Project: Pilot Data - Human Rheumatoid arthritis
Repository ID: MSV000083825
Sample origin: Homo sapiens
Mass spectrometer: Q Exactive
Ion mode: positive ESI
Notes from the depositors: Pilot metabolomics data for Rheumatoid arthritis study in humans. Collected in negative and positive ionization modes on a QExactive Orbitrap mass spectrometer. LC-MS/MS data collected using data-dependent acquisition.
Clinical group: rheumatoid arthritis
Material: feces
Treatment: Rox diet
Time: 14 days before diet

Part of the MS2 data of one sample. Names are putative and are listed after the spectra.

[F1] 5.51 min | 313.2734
{"masses": [67.0546,69.0702,81.0701,83.0857,85.0286,93.0700,95.0856,97.1012,107.0856,109.1012,113.0597,121.1012,277.2528,295.2635], "heights": [504,555,897,711,842,426,999,562,496,529,807,560,596,716], "label": ["C5H7+","C5H9+","C6H9+","C6H11+","","C7H9+","C7H11+","C7H13+","C8H11+","C8H13+","","C9H13+ loss of C10H24O3","C19H33O+ loss of 2 H2O","C19H35O2+ loss of H2O"]}
[F2] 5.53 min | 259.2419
{"masses": [81.0700,91.0542,93.0699,95.0856,105.0698,107.0854,119.0856,121.1012,133.1012,135.1168,147.1168,161.1325,175.1482,259.2422], "heights": [123,118,131,162,118,101,183,196,305,103,196,219,151,999], "label": ["C6H9+ loss of C13H22","C7H7+ loss of C12H24","C7H9+ loss of C12H22","C7H11+ loss of C12H20","C8H9+ loss of C11H22","C8H11+ loss of C11H20","C9H11+ loss of C10H20","C9H13+ loss of C10H18","C10H13+ loss of C9H18","C10H15+ loss of C9H16","C11H15+ loss of C8H16","C12H17+ loss of C7H14","C13H19+ loss of C6H12","C19H31+ precursor"]}
[F3] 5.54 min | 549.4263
{"masses": [72.0810,86.0965,95.0492,114.0914,116.0706,128.1070,160.0974,168.8973,174.1129,229.1545,255.1638,271.1658,273.1810,405.7184], "heights": [58,151,37,332,102,999,62,34,44,57,35,228,523,38], "label": ["C4H10N+","C5H12N+","","C6H12NO+","C5H10NO2+","C7H14NO+","C7H14NO3+","","C8H16NO3+","C11H21N2O3+","","C13H23N2O4+","C13H25N2O4+",""]}
[F4] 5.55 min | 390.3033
{"masses": [60.0448,70.0654,88.0756,112.0756,135.0475,152.0739,256.2636,308.2948,326.3054,372.2932,390.2993], "heights": [243,87,39,65,48,217,42,263,999,139,58], "label": ["C2H6NO+","C4H8N+","","C6H10NO+","C5H11O2S+","C5H14NO2S+","C16H34NO+ loss of C5H10O2S","C20H38NO+ loss of CH6O2S","C20H40NO2+ loss of CH4OS","C21H42NO2S+ loss of H2O","C21H44NO3S+ precursor"]}
[F5] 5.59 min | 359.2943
{"masses": [81.0700,93.0699,95.0855,107.0855,109.1012,121.1012,123.1168,135.1167,149.1325,163.1481,177.1276,177.1637,195.1380,359.2946], "heights": [483,224,646,315,412,511,170,749,583,298,150,151,249,999], "label": ["C6H9+","C7H9+","C7H11+","C8H11+","C8H13+","C9H13+","C9H15+","C10H15+","C11H17+","C12H19+ loss of C12H20O2","C12H17O+ loss of C12H22O","C13H21+ loss of C11H18O2","C12H19O2+ loss of C12H20","C24H39O2+ precursor"]}
[F6] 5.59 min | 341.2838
{"masses": [81.0700,85.0649,95.0856,109.1012,135.1167,147.1175,149.1324,159.1171,161.1329,187.1486,213.1638,227.1798,323.2735,341.2846], "heights": [103,103,126,100,134,93,113,121,113,130,170,115,799,999], "label": ["C6H9+","C5H9O+","C7H11+","C8H13+","C10H15+","C11H15+ loss of C13H22O","C11H17+ loss of C13H20O","C12H15+ loss of C12H22O","C12H17+ loss of C12H20O","C14H19+ loss of C10H18O","C16H21+ loss of C8H16O","C17H23+ loss of C7H14O","C24H35+ loss of H2O","C24H37O+ precursor"]}
[F7] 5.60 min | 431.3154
{"masses": [69.0703,93.0700,95.0856,121.0646,139.0754,145.1012,149.1327,157.1011,175.1129,241.1954,251.1802,269.1903,287.2007,431.3158], "heights": [152,57,71,130,495,85,131,93,60,116,326,470,999,233], "label": ["C5H9+","C7H9+","C7H11+","C8H9O+","C8H11O2+","C11H13+","C11H17+","C12H13+","","C18H25+ loss of C9H18O4","","C19H25O+ loss of C8H18O3","C19H27O2+ loss of C8H16O2","C27H43O4+ precursor"]}
[F8] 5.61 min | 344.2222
{"masses": [69.0702,84.0809,86.0965,90.0551,95.0860,98.0964,112.0758,112.0825,121.0564,135.0441,186.9328,222.1858,245.1932,344.2224], "heights": [69,166,813,63,38,85,171,31,30,973,36,110,32,999], "label": ["C5H9+","C5H10N+ tetrahydropyridinium (piperidine type)","C5H12N+","","","C6H12N+","C6H10NO+","","","C8H7O2+","","C14H24NO+ loss of C7H6O2","","C21H30NO3+ precursor"]}
[F9] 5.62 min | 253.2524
{"masses": [55.0547,57.0704,67.0546,69.0702,71.0494,71.0858,81.0701,83.0857,85.0651,95.0856,97.1012,109.1013,123.1168,253.2528], "heights": [138,202,344,217,161,131,696,474,133,999,329,492,205,378], "label": ["C4H7+ loss of C13H26O","C4H9+ loss of C13H24O","C5H7+ loss of C12H26O","C5H9+ loss of C12H24O","C4H7O+ loss of C13H26","C5H11+ loss of C12H22O","C6H9+ loss of C11H24O","C6H11+ loss of C11H22O","C5H9O+ loss of C12H24","C7H11+ loss of C10H22O","C7H13+ loss of C10H20O","C8H13+ loss of C9H20O","C9H15+ loss of C8H18O","C17H33O+ precursor"]}
[F10] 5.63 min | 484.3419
{"masses": [120.0808,134.0965,144.0808,162.0914,180.1020,208.0969], "heights": [88,61,193,583,49,999], "label": ["C8H10N+","C9H12N+","C10H10N+","C10H12NO+","C10H14NO2+","C11H14NO3+"]}
[F11] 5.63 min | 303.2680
{"masses": [67.0546,81.0701,93.0700,95.0855,107.0856,119.0857,121.1015,133.1012,135.1167,147.1169,149.1327,161.1328,285.2552,303.2683], "heights": [278,629,354,638,309,245,492,324,446,244,251,250,258,999], "label": ["C5H7+","C6H9+","C7H9+","C7H11+","C8H11+ loss of C13H24O","C9H11+ loss of C12H24O","C9H13+ loss of C12H22O","C10H13+ loss of C11H22O","C10H15+ loss of C11H20O","C11H15+ loss of C10H20O","C11H17+ loss of C10H18O","C12H17+ loss of C9H18O","","C21H35O+ precursor"]}
[F12] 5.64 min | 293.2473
{"masses": [67.0546,69.0702,81.0337,81.0701,83.0857,87.0442,93.0699,95.0492,95.0856,107.0856,109.1012,113.0597,121.1012,293.2472], "heights": [293,157,198,400,117,316,161,174,317,130,154,999,125,354], "label": ["C5H7+","C5H9+","C5H5O+","C6H9+","C6H11+","C4H7O2+","C7H9+","C6H7O+ loss of C13H26O","C7H11+ loss of C12H22O2","C8H11+ loss of C11H22O2","C8H13+ loss of C11H20O2","C6H9O2+ loss of C13H24","C9H13+ loss of C10H20O2","C19H33O2+ precursor"]}
[F13] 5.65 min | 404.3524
{"masses": [69.9399,81.0695,84.0810,93.0649,95.0345,98.0966,126.0914,135.1168,149.0965,223.7930,299.8842,404.3532], "heights": [35,45,107,35,33,165,892,52,99,39,42,999], "label": ["","C6H9+","C5H10N+","","","C6H12N+","C7H12NO+","C10H15+","C10H13O+","","","C26H46NO2+ precursor"]}
[F14] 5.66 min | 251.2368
{"masses": [67.0546,69.0702,71.0495,81.0700,83.0857,93.0699,95.0856,97.1012,109.1012,121.1012,123.1169,135.1169,233.2265,251.2372], "heights": [287,263,153,560,273,171,652,190,319,360,143,278,245,999], "label": ["C5H7+ loss of C12H24O","C5H9+ loss of C12H22O","C4H7O+ loss of C13H24","C6H9+ loss of C11H22O","C6H11+ loss of C11H20O","C7H9+ loss of C10H22O","C7H11+ loss of C10H20O","C7H13+ loss of C10H18O","C8H13+ loss of C9H18O","C9H13+ loss of C8H18O","C9H15+ loss of C8H16O","C10H15+ loss of C7H16O","C17H29+ loss of H2O","C17H31O+ precursor"]}
[F15] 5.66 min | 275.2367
{"masses": [67.0546,69.0702,81.0337,81.0701,83.0857,93.0700,95.0855,107.0857,109.1012,119.0856,121.1012,133.1013,135.1169,275.2371], "heights": [204,225,392,328,167,262,357,206,162,237,284,168,195,999], "label": ["C5H7+","C5H9+","C5H5O+ loss of C14H26","C6H9+ loss of C13H22O","C6H11+ loss of C13H20O","C7H9+ loss of C12H22O","C7H11+ loss of C12H20O","C8H11+ loss of C11H20O","C8H13+ loss of C11H18O","C9H11+ loss of C10H20O","C9H13+ loss of C10H18O","C10H13+ loss of C9H18O","C10H15+ loss of C9H16O","C19H31O+ precursor"]}
[F16] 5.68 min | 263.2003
{"masses": [67.0546,69.0703,81.0701,83.0856,93.0698,95.0856,107.0856,109.1013,121.1012,135.1169,147.1171,149.1326,203.1797,263.2008], "heights": [128,159,299,136,284,384,319,315,360,314,162,673,164,999], "label": ["C5H7+ loss of C12H20O2","C5H9+ loss of C12H18O2","C6H9+ loss of C11H18O2","C6H11+ loss of C11H16O2","C7H9+ loss of C10H18O2","C7H11+ loss of C10H16O2","C8H11+ loss of C9H16O2","C8H13+ loss of C9H14O2","C9H13+ loss of C8H14O2","C10H15+ loss of C7H12O2","C11H15+ loss of C6H12O2","C11H17+ loss of C6H10O2","C15H23+ loss of C2H4O2","C17H27O2+ precursor"]}
[F17] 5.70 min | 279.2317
{"masses": [67.0546,69.0702,71.0858,81.0701,93.0699,95.0856,99.0805,107.0856,109.1012,121.1012,123.1169,147.1170,261.2214,279.2320], "heights": [489,206,362,828,192,773,339,214,409,227,250,260,280,999], "label": ["C5H7+","C5H9+","C5H11+","C6H9+ loss of C12H22O2","C7H9+ loss of C11H22O2","C7H11+ loss of C11H20O2","C6H11O+ loss of C12H20O","C8H11+ loss of C10H20O2","C8H13+ loss of C10H18O2","C9H13+ loss of C9H18O2","C9H15+ loss of C9H16O2","C11H15+ loss of C7H16O2","C18H29O+ loss of H2O","C18H31O2+ precursor"]}
[F18] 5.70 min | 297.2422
{"masses": [67.0546,69.0702,71.0858,81.0701,93.0700,95.0855,99.0805,107.0855,109.1012,121.1012,123.1169,147.1169,261.2218,279.2321], "heights": [359,214,742,692,209,559,789,211,315,345,312,401,374,999], "label": ["C5H7+","C5H9+","C5H11+","C6H9+","C7H9+","C7H11+","C6H11O+ loss of C12H22O2","C8H11+ loss of C10H22O3","C8H13+ loss of C10H20O3","C9H13+ loss of C9H20O3","C9H15+ loss of C9H18O3","C11H15+ loss of C7H18O3","C18H29O+ loss of 2 H2O","C18H31O2+ loss of H2O"]}
[F19] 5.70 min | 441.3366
{"masses": [81.0702,95.0857,107.0855,109.1012,114.0916,121.1007,160.0971,161.1327,163.1482,165.0917,175.1482,247.1715,423.3235,441.3372], "heights": [83,157,83,91,57,71,143,66,155,183,124,74,117,999], "label": ["C6H9+","C7H11+","C8H11+","C8H13+","","C9H13+","","C12H17+","C12H19+","C10H13O2+","C13H19+","","","C29H45O3+ precursor"]}
[F20] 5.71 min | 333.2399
{"masses": [58.0656,71.0858,81.0700,83.0106,91.0544,119.0854,161.0955,164.0412,240.2687,241.2729,316.8516,328.0305,333.2403], "heights": [36,30,46,42,114,19,24,19,48,32,24,21,999], "label": ["","C5H11+","C6H9+","C2H4NaO2+","C7H7+","C9H11+","C11H13O+ loss of C8H21NaO2","","","","","","C19H34NaO3+ precursor"]}

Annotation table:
F1 (313.2734): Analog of FA 18:1; mass difference +30.0106, +CH2O. Formula C19H36O3, [M+H]+. The formula is firmer than the structure.
F2 (259.2419): Ion formula C19H31+; adduct and structure open.
F3 (549.4263): The ion is best explained as C32H57N2O5+.
F4 (390.3033): Likely formula C21H43NO3S ([M+H]+, ion C21H44NO3S+).
Structure candidates for C21H43NO3S [M+H]+, most likely first: CCCCCCCCCCCCCCCC(=O)NC(CO)CCS(C)=O (in silico) (0.20); other (0.80)
F5 (359.2943): Level 2: Lithocholic acid | C24H40O3 | [M+H-H2O]+ | CC(CCC(=O)O)C1CCC2C3CCC4CC(O)CCC4(C)C3CCC12C
F6 (341.2838): Ion formula C24H37O+; adduct and structure open. Likely class: Steroids and steroid derivatives.
Structure candidates, most likely first: CC(CCC=O)C1CCC2C3CCC4CC(O)CCC4(C)C3=CCC12C as [M+H-H2O]+ (0.04); CC(=O)CCCC1CCC2C3CC=C4CC(O)CCC4(C)C3CCC12C as [M+H-H2O]+ (0.03); Lithocholic acid, CC(CCC(=O)O)C1CCC2C3CCC4CC(O)CCC4(C)C3CCC12C as [M+H-2H2O]+ (0.03); other (0.90)
F7 (431.3154): Putatively Ruscogenin (C27H42O4, [M+H]+): CC1CCC2(OC1)OC1CC3C4CC=C5CC(O)CC(O)C5(C)C4CCC3(C)C1C2C
F8 (344.2222): [M+H]+, C21H29NO3, O=C(CCCCCCC=Cc1ccc2c(c1)OCO2)N1CCCCC1, Piperolein B [level 2]
F9 (253.2524): Ion formula C17H33O+; adduct and structure open.
F10 (484.3419): Ion C30H46NO4+; neutral C30H45NO4, RDBE 9; structure open.
F11 (303.2680): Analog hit: FA 20:3 | [M+H-H2O]+ | delta +14.0157 | +CH2. That gives C21H35O+. Most simply one more CH2 (methylated form or homolog), position undetermined. The scaffold is a hypothesis.
F12 (293.2473): Ion formula C19H33O2+; adduct and structure open.
Structure candidates for C19H32O2 [M+H]+, most likely first: 1-hydroxynonadeca-2,5,10-trien-4-one, CCCCCCCCC=CCCCC=CC(=O)C=CCO (0.08); other (0.92)
F13 (404.3524): Best ion formula, uncertain: C26H46NO2+.
Structure candidates for C26H45NO2 [M+H]+, most likely first: CC(O)(C1CCCCN1)C1CCC2C3CCC4CC(O)CCC4(C)C3CCC21C (0.26); other (0.74)
F14 (251.2368): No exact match. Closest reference: FA 18:1 ([M+H-H2O]+ 265.2526), shifted by -14.0157 (-CH2). Ion formula C17H31O+.
F15 (275.2367): Ion formula C19H31O+; adduct and structure open.
F16 (263.2003): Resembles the [M+H-H2O]+ spectrum of 4-hydroxy-6-[2-(2-methyl-1,2,4a,5,6,7,8,8a-octahydronaphthalen-1-yl)ethyl]oxan-2-one (CC1C=CC2CCCCC2C1CCC1CC(O)CC(=O)O1, m/z 275.2006); the precursor differs by -C. That gives C17H27O2+. The link is tentative.
F17 (279.2317): Ion formula C18H31O2+; adduct and structure open.
F18 (297.2422): Ion formula C18H33O3+; adduct and structure open.
F19 (441.3366): Ion formula C29H45O3+; adduct and structure open.
Structure candidates for C29H44O3 [M+H]+, most likely first: CC1CC2C3=CC(=O)C4C5(C)CCC(O)C(C)(C)C5CCC4(C)C3(C)CCC2(C)CC1=O (0.07); 1-Norbetulonic acid, C=C(C)C1CCC2(C(=O)O)CCC3(C)C(CCC4C5(C)CC(=O)C(C)(C)C5CCC43C)C12 (0.04); other (0.89)
F20 (333.2399): Ion formula C19H34NaO3+; adduct and structure open. This ion alone may not settle the call.
